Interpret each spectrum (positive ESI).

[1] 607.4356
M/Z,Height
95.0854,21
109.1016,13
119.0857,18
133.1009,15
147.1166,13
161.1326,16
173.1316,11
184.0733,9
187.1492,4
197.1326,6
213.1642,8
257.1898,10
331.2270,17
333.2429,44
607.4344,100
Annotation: Peaks explained: 333.2429 C21H33O3+, 119.0857 C9H11+, 95.0854 C7H11+. Tentative composition C39H59O5+. Observed at 18.2 min.

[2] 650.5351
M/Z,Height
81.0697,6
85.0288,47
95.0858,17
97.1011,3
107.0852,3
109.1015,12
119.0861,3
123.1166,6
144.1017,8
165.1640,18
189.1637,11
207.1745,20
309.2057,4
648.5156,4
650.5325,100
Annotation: The ion is best explained as C39H72NO6+. Observed at 20.4 min.

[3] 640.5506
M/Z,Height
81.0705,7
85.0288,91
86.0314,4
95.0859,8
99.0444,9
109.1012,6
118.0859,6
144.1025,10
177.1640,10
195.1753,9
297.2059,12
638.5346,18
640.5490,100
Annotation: Assigned ions: 297.2059 C17H29O4+, 195.1753 C13H23O+, 177.1640 C13H21+, 85.0288 C4H5O2+. Precursor ion composition C38H74NO6+; no structure assigned. Observed at 21.0 min.

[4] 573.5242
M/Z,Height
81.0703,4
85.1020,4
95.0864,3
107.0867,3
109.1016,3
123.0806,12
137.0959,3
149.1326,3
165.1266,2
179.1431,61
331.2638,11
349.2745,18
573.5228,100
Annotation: C38H69O3+ fits the precursor and fragments; [M+H]+ of C38H68O3. Structure not assigned. Observed at 20.8 min.

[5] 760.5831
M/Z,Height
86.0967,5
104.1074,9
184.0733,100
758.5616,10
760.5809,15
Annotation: [M+H]+ of PC 34:1, C42H82NO8P (rule-based lipid annotation). Observed at 20.4 min.

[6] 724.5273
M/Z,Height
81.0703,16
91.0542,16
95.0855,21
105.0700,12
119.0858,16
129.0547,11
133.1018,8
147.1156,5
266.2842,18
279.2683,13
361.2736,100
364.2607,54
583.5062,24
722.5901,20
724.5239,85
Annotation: Level 3: C41H74NO7P | [M+H]+ | PE O-36:5 or isomer. Observed at 23.6 min.

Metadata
Sample origin: Orbicella faveolata
Instrument: impact II
Study design: Extracts of the stony coral Orbicella faveolata collected in the field at several reef sites and seasons, comparing corals healthy or affected by stony coral tissue loss disease (SCTLD). Some diseased corals were treated with amoxicillin, epoxy or both. The study explores metabolome differences linked to disease state and treatment.
Preparation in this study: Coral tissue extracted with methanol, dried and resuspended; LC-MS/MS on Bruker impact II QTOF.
Time: Summer
Setting: ECA
Treatment: amoxicillin
Material: coral tissue extract
Data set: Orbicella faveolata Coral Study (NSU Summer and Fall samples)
